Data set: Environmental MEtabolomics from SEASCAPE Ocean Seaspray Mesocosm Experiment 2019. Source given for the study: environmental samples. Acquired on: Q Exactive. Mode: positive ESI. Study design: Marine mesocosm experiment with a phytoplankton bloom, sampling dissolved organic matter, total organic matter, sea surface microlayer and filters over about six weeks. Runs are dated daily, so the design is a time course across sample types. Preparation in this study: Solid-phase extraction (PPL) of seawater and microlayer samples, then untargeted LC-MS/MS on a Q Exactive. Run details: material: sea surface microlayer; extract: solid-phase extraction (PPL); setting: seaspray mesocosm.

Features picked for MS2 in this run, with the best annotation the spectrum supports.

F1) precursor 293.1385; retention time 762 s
major:
253.1069 [C13H17O5+ (loss of C3H4)]
moderate:
149.0232 [C8H5O3+ (loss of C8H16O2)], 189.0545 [C11H9O3+ (loss of C5H12O2)], 293.1378 [C16H21O5+ precursor]
minor:
167.0337 [C8H7O4+ (loss of C8H14O)], 207.0657, 235.0965
Call: Best ion formula, uncertain: C16H21O5+. (p = 0.78)

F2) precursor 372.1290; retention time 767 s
major:
163.0390 [C9H7O3+], 221.0445 [C11H9O5+ (loss of C5H13NO4)], 265.0709 [C13H13O6+ (loss of C3H9NO3)]
moderate:
117.0545 [C5H9O3+], 207.0652 [C11H11O4+ (loss of C5H11NO5)], 283.0813 [C13H15O7+ (loss of C3H7NO2)]
minor:
149.0234 [C8H5O3+], 239.0554
Call: C16H22NO9+; most likely C16H18O9 as [M+NH4]+. No structure assigned. (p = 0.99)

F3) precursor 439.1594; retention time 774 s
major:
193.0494 [C10H9O4+], 279.1225 [C15H19O5+ (loss of C6H8O5)]
moderate:
143.0338 [C6H7O4+], 149.0233 [C8H5O3+], 253.1069 [C13H17O5+ (loss of C8H10O5)]
minor:
99.0074, 147.0447, 217.0866
Call: C21H27O10+; most likely C21H26O10 as [M+H]+. No structure assigned. (p = 0.78)

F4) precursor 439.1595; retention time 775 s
major:
193.0494 [C10H9O4+], 279.1223 [C15H19O5+ (loss of C6H8O5)]
moderate:
143.0337 [C6H7O4+], 149.0231 [C8H5O3+], 253.1068 [C13H17O5+ (loss of C8H10O5)]
minor:
99.0074, 217.0860 [C13H13O3+], 234.1104, 246.1130
Call: Composition C21H27O10+; not identified further. (p = 0.99)

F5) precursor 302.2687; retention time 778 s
major:
198.1847 [C12H24NO+ (loss of C5H12O2)], 302.2682 [C17H36NO3+ precursor]
moderate:
59.0488 [C3H7O+], 140.1430 [C9H18N+ (loss of C8H18O3)], 241.2347, 246.2056 [C13H28NO3+ (loss of C4H8)]
minor:
128.1062, 138.1267, 142.1221 [C8H16NO+ (loss of C9H20O2)], 146.1170 [C7H16NO2+ (loss of C10H20O)], 156.1377 [C9H18NO+ (loss of C8H18O2)], 158.1534 [C9H20NO+ (loss of C8H16O2)], 214.2160 [C13H28NO+ (loss of C4H8O2)], 228.1948, 240.2310
Call: Composition C17H36NO3+; not identified further. (p = 0.93)

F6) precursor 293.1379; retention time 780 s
major:
253.1067 [C13H17O5+ (loss of C3H4)]
moderate:
149.0231 [C8H5O3+ (loss of C8H16O2)], 189.0543 [C11H9O3+ (loss of C5H12O2)], 293.1376 [C16H21O5+ precursor]
minor:
167.0336 [C8H7O4+ (loss of C8H14O)], 207.0650, 235.0957, 253.0731
Call: Best ion formula, uncertain: C16H21O5+. (p = 0.78)

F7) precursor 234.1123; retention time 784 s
major:
135.0802 [C9H11O+ (loss of C4H5NO2)], 173.0958 [C12H13O+ (loss of CH3NO2)]
moderate:
100.0389 [C4H6NO2+ (loss of C9H10O)], 145.0646 [C10H9O+ (loss of C3H7NO2)], 145.1009 [C11H13+ (loss of C2H3NO3)], 147.0802 [C10H11O+ (loss of C3H5NO2)], 155.0853 [C12H11+ (loss of CH5NO3)], 161.0958 [C11H13O+ (loss of C2H3NO2)], 234.1122 [C13H16NO3+ precursor]
minor:
56.0492 [C3H6N+ (loss of C10H10O3)], 74.0233 [C2H4NO2+ (loss of C11H12O)], 107.0488 [C7H7O+ (loss of C6H9NO2)], 117.0696 [C9H9+ (loss of C4H7NO3)], 119.0852 [C9H11+ (loss of C4H5NO3)], 131.0487 [C9H7O+ (loss of C4H9NO2)], 133.0645, 143.0853 [C11H11+ (loss of C2H5NO3)], 158.0723
Call: Level 3: related to the [M+H]+ ion of Metaxalone, Cc1cc(C)cc(OCC2CNC(=O)O2)c1, with +C (+12.0000 Da). Likely C13H15NO3, observed as [M+H]+. The link is tentative.

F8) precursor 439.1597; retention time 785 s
major:
149.0232 [C8H5O3+], 193.0493 [C10H9O4+], 377.1228 [C19H21O8+ (loss of C2H6O2)]
moderate:
69.0696 [C5H9+], 99.0074 [C4H3O3+], 185.0807 [C9H13O4+], 255.0861 [C12H15O6+ (loss of C9H12O4)]
minor:
133.0282 [C8H5O2+], 143.0339, 167.0337 [C8H7O4+], 217.0857 [C13H13O3+], 235.0962 [C13H15O4+], 261.1125, 323.1488, 378.1264
Call: Composition C21H27O10+; not identified further. (p = 0.97)

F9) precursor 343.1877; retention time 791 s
major:
57.0696 [C4H9+], 98.9839 [H4O4P+], 143.0103 [C2H8O5P+]
moderate:
55.0540 [C4H7+], 83.0852 [C6H11+], 101.0958 [C6H13O+], 124.9997 [C2H6O4P+], 143.0331 [C6H7O4+], 199.0729 [C6H16O5P+ (loss of C8H16O2)]
minor:
59.0492, 89.0595 [C4H9O2+], 99.0073, 116.9945, 169.0258, 187.0368 [C4H12O6P+ (loss of C10H20O)], 243.0997 [C8H20O6P+ (loss of C6H12O)]
Call: C14H32O7P+; most likely C14H31O7P as [M+H]+. No structure assigned. Class: Organic phosphoric acids and derivatives. (p = 0.97).
Structure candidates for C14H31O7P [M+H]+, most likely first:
  0.30 bis(2-butoxyethyl) 2-hydroxyethyl phosphate, CCCCOCCOP(=O)(OCCO)OCCOCCCC
  0.11 CCCCOCCOCCOP(=O)(O)OCCOCCCC (in silico)
  0.59 none of these

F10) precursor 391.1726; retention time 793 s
major:
391.1726 [C19H28NaO7+ precursor]
moderate:
149.0231 [C8H5O3+]
minor:
139.0728 [C6H12NaO2+], 167.0345 [C8H7O4+], 275.0872, 305.0989 [C14H18NaO6+ (loss of C5H10O)], 306.1035, 388.6664
Call: C19H28NaO7+; most likely C19H28O7 as [M+Na]+. No structure assigned. Class: Benzene and substituted derivatives. (p = 0.95)

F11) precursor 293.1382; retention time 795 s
major:
253.1067 [C13H17O5+ (loss of C3H4)]
moderate:
149.0231 [C8H5O3+ (loss of C8H16O2)], 189.0543 [C11H9O3+ (loss of C5H12O2)], 293.1375 [C16H21O5+ precursor]
minor:
136.1114, 137.1149, 167.0337 [C8H7O4+ (loss of C8H14O)], 207.0648, 233.1727, 235.0955
Call: Best ion formula, uncertain: C16H21O5+. (p = 0.78)

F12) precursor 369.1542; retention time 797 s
major:
149.0232 [C8H5O3+], 163.0388 [C9H7O3+], 193.0493 [C10H9O4+ (loss of C8H16O4)], 253.1068 [C13H17O5+ (loss of C5H8O3)]
moderate:
117.0544 [C5H9O3+], 207.0649 [C11H11O4+ (loss of C7H14O4)], 279.1224 [C15H19O5+ (loss of C3H6O3)], 283.0808 [C13H15O7+ (loss of C5H10O)]
minor:
59.0489 [C3H7O+], 167.0336 [C8H7O4+], 217.0855, 293.1382, 327.0775
Call: Composition C18H25O8+; not identified further. Class: Benzene and substituted derivatives. (p = 0.94)

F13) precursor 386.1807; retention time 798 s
major:
117.0543 [C5H9O3+], 163.0387 [C9H7O3+], 253.1066 [C13H17O5+ (loss of C5H11NO3)], 283.0812 [C13H15O7+ (loss of C5H13NO)]
moderate:
149.0233 [C8H5O3+], 193.0493 [C10H9O4+ (loss of C8H19NO4)], 207.0646 [C11H11O4+ (loss of C7H17NO4)], 279.1223 [C15H19O5+ (loss of C3H9NO3)]
minor:
59.9499, 74.9381, 108.9200, 110.8911, 119.0218, 122.9664, 167.0335 [C8H7O4+], 171.8361, 200.0588, 337.9040
Call: C18H28NO8+; most likely C18H24O8 as [M+NH4]+. No structure assigned. Class: Benzene and substituted derivatives. (p = 0.97)

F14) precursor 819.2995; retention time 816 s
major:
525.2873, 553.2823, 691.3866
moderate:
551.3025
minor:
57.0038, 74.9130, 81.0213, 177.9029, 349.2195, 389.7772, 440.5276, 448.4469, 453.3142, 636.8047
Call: Unassigned.

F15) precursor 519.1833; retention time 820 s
major:
255.0833 [C10H16NaO6+], 305.0988 [C14H18NaO6+], 403.0988 [C18H20NaO9+ (loss of C6H12O2)], 519.1818 [C24H32NaO11+ precursor]
moderate:
138.9998 [C4H4NaO4+], 157.0831 [C6H14NaO3+], 237.0724 [C10H14NaO5+], 353.1559 [C16H26NaO7+ (loss of C8H6O4)], 403.1711 [C20H28NaO7+ (loss of C4H4O4)], 421.1808, 447.2917
minor:
139.0732 [C6H12NaO2+], 149.0229 [C8H5O3+], 171.0045, 229.0475, 287.0883 [C14H16NaO5+]
Call: C24H32NaO11+; most likely C24H32O11 as [M+Na]+. No structure assigned. Class: Carboxylic acids and derivatives. (p = 0.91)

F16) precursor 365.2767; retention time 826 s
major:
126.0523 [C4H9NNaO2+], 240.2319 [C15H30NO+ (loss of C4H8NNaO2)], 262.2137 [C15H29NNaO+ (loss of C4H9NO2)], 307.2716 [C17H36N2NaO+ (loss of C2H2O2)]
moderate:
365.2770 [C19H38N2NaO3+ precursor]
Call: Lauramidopropyl betaine, CCCCCCCCCCCC(=O)NCCC[N+](C)(C)CC(=O)[O-] or a close isomer (C19H38N2O3, [M+Na]+). (p = 0.94).
Structure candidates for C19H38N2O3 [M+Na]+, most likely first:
  0.94 Lauramidopropyl betaine, CCCCCCCCCCCC(=O)NCCC[N+](C)(C)CC(=O)[O-]
  0.06 none of these

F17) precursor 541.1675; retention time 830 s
major:
541.1667 [C26H30NaO11+ precursor]
moderate:
277.0675 [C12H14NaO6+], 375.1401 [C18H24NaO7+ (loss of C8H6O4)]
minor:
77.9310, 118.0861, 131.0364, 165.8646, 166.1942, 171.0043, 200.9081, 240.7824, 276.0225, 287.0888 [C14H16NaO5+], 395.1685 [C20H27O8+ (loss of C6H3NaO3)], 454.2902
Call: C26H30NaO11+; most likely C26H30O11 as [M+Na]+. No structure assigned. (p = 0.91)

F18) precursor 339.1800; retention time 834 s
major:
149.0230 [C8H5O3+ (loss of C10H22O3)], 167.0335 [C8H7O4+ (loss of C10H20O2)], 253.1066 [C13H17O5+ (loss of C5H10O)], 339.1776 [C18H27O6+ precursor]
minor:
69.0694 [C5H9+], 79.0535, 102.0047, 123.0433, 185.0430, 235.0947
Call: C18H27O6+; most likely C18H26O6 as [M+H]+. No structure assigned. Class: Benzene and substituted derivatives. (p = 0.99).
Structure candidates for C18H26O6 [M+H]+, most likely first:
  0.29 bis(3-hydroxy-2,2-dimethylpropyl) benzene-1,4-dicarboxylate, CC(C)(CO)COC(=O)c1ccc(C(=O)OCC(C)(C)CO)cc1
  0.19 bis(5-hydroxypentyl) benzene-1,4-dicarboxylate, O=C(OCCCCCO)c1ccc(C(=O)OCCCCCO)cc1
  0.52 none of these

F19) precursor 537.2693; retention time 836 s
major:
119.0852 [C9H11+], 145.1010 [C11H13+]
moderate:
79.0534 [C6H7+], 91.0538 [C7H7+], 93.0696 [C7H9+], 97.0645 [C6H9O+], 105.0696 [C8H9+], 107.0483 [C7H7O+], 117.0697 [C9H9+], 121.0639 [C8H9O+], 131.0482 [C9H7O+], 131.0843 [C10H11+], 145.0647 [C10H9O+], 147.0807 [C10H11O+], 149.0582, 173.0959 [C12H13O+], 191.1055 [C12H15O2+]
minor:
123.0435 [C7H7O2+]
Call: Composition C28H41O10+; not identified further. (p = 0.97)

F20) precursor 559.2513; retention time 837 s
major:
145.1010 [C11H13+], 291.1201 [C14H20NaO5+], 499.2287 [C26H36NaO8+ (loss of C2H4O2)], 559.2490 [C28H40NaO10+ precursor]
moderate:
97.0638 [C6H9O+], 119.0843, 147.0800 [C10H11O+], 149.0222 [C8H5O3+], 173.0939 [C10H14NaO+], 191.1062 [C12H15O2+], 231.0985 [C12H16NaO3+], 371.1440, 402.1657 [C22H26O7+•], 431.1687 [C23H27O8+ (loss of C5H13NaO2)], 439.2064, 455.2004
minor:
149.0585 [C9H9O2+], 343.1501 [C18H24NaO5+]
Call: Composition C28H40NaO10+; not identified further. (p = 0.99)

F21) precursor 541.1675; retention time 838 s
major:
425.0837 [C20H18NaO9+ (loss of C6H12O2)], 541.1666 [C26H30NaO11+ precursor]
minor:
59.0488, 104.9535, 108.9162, 121.0393, 139.0723, 144.1776, 171.0054, 171.1008, 269.9144, 277.0669 [C12H14NaO6+], 305.1000, 354.0132, 375.1422 [C20H23O7+ (loss of C6H7NaO4)], 395.1653, 426.0898, 457.1696
Call: C26H30NaO11+; most likely C26H30O11 as [M+Na]+. No structure assigned. Class: Carboxylic acids and derivatives. (p = 0.95)

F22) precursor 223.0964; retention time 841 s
major:
149.0230 [C8H5O3+ (loss of C4H10O)]
moderate:
163.1118, 165.0912 [C10H13O2+ (loss of C2H2O2)], 177.0907 [C11H13O2+ (loss of CH2O2)], 195.0812, 195.1167, 199.0497, 205.1221, 217.0649
minor:
53.9141, 56.9097, 68.9122, 84.8729, 99.0985, 134.0984, 208.0543
Call: C12H15O4+; most likely C12H14O4 as [M+H]+. No structure assigned. (p = 0.94).
Structure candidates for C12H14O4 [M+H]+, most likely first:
  0.43 Diethyl phthalate, CCOC(=O)c1ccccc1C(=O)OCC
  0.10 Monobutyl phthalate, CCCCOC(=O)c1ccccc1C(=O)O
  0.47 none of these

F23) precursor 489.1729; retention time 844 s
major:
257.0784 [C13H14NaO4+], 489.1722 [C23H30NaO10+ precursor]
moderate:
149.0233 [C8H5O3+], 235.0962 [C13H15O4+], 255.0834 [C10H16NaO6+], 373.0890 [C17H18NaO8+ (loss of C6H12O2)], 391.1722 [C19H28NaO7+ (loss of C4H2O3)]
minor:
69.0694 [C5H9+], 138.9995 [C4H4NaO4+], 157.0828 [C6H14NaO3+], 171.0050, 212.9461, 275.0886 [C13H16NaO5+], 323.1442, 324.8222, 351.1760, 373.1594, 424.7367
Call: C23H30NaO10+; most likely C23H30O10 as [M+Na]+. No structure assigned. (p = 0.92)

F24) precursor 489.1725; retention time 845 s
major:
257.0778 [C13H14NaO4+], 489.1715 [C23H30NaO10+ precursor]
moderate:
149.0228 [C8H5O3+], 235.0954 [C13H15O4+], 255.0831 [C10H16NaO6+], 373.0881 [C17H18NaO8+ (loss of C6H12O2)], 391.1716 [C19H28NaO7+ (loss of C4H2O3)]
minor:
69.0696 [C5H9+], 167.0340 [C8H7O4+], 171.0053, 219.2220, 225.0730 [C9H14NaO5+], 275.0897, 305.0977, 323.1458 [C15H24NaO6+ (loss of C8H6O4)], 351.1791 [C19H27O6+ (loss of C4H3NaO4)], 403.1006, 417.2418
Call: C23H30NaO10+; most likely C23H30O10 as [M+Na]+. No structure assigned. (p = 0.94)

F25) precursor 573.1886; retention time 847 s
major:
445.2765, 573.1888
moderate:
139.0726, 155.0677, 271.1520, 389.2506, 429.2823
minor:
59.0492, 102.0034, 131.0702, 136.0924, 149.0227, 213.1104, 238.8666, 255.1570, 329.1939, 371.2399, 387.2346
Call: Not annotated.

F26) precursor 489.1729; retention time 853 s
major:
373.0892 [C17H18NaO8+ (loss of C6H12O2)], 489.1725 [C23H30NaO10+ precursor]
moderate:
149.0234 [C8H5O3+], 225.0733 [C9H14NaO5+], 235.0964 [C13H15O4+], 257.0782 [C13H14NaO4+], 275.0885 [C13H16NaO5+], 323.1459 [C15H24NaO6+ (loss of C8H6O4)], 391.1723 [C19H28NaO7+ (loss of C4H2O3)]
minor:
69.0699, 139.0002 [C4H4NaO4+], 171.0050, 207.0646 [C11H11O4+], 255.0830 [C10H16NaO6+], 305.0996 [C14H18NaO6+ (loss of C9H12O4)], 351.1783, 373.1613 [C19H26NaO6+ (loss of C4H4O4)], 403.0983 [C18H20NaO9+ (loss of C5H10O)]
Call: C23H30NaO10+; most likely C23H30O10 as [M+Na]+. No structure assigned. (p = 0.94)

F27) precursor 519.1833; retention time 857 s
major:
305.0993 [C14H18NaO6+], 403.1720 [C20H28NaO7+ (loss of C4H4O4)], 519.1832 [C24H32NaO11+ precursor]
moderate:
149.0219, 403.0988 [C18H20NaO9+ (loss of C6H12O2)]
minor:
98.9524, 135.8616, 139.0721 [C6H12NaO2+], 225.7548, 241.2668, 359.1220, 382.4406, 405.1113, 417.3062, 421.1818 [C20H30NaO8+ (loss of C4H2O3)], 428.9622, 500.1347, 500.1942
Call: Composition C24H32NaO11+; not identified further. Another ion of the same compound would help confirm this. (p = 0.91)

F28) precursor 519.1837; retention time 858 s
major:
305.0999 [C14H18NaO6+], 403.1726 [C20H28NaO7+ (loss of C4H4O4)], 519.1835 [C24H32NaO11+ precursor]
moderate:
149.0234 [C8H5O3+], 207.0642 [C11H11O4+], 403.1017
minor:
89.0572, 102.0390, 109.1003 [C8H13+], 119.0845 [C9H11+], 125.1418, 173.0961 [C12H13O+], 188.7772, 193.0470 [C8H10NaO4+], 255.0831 [C10H16NaO6+], 370.7827, 421.1795, 460.2291
Call: C24H32NaO11+; most likely C24H32O11 as [M+Na]+. No structure assigned. (p = 0.95)

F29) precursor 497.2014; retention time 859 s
major:
149.0234 [C8H5O3+], 207.0652 [C11H11O4+]
moderate:
99.0076 [C4H3O3+], 157.0497 [C7H9O4+], 189.0547 [C11H9O3+], 323.1488 [C17H23O6+ (loss of C7H10O5)]
minor:
59.0489 [C3H7O+], 247.0970, 265.1078, 305.0652, 421.1499 [C21H25O9+ (loss of C3H8O2)]
Call: Composition C24H33O11+; not identified further. (p = 0.93)
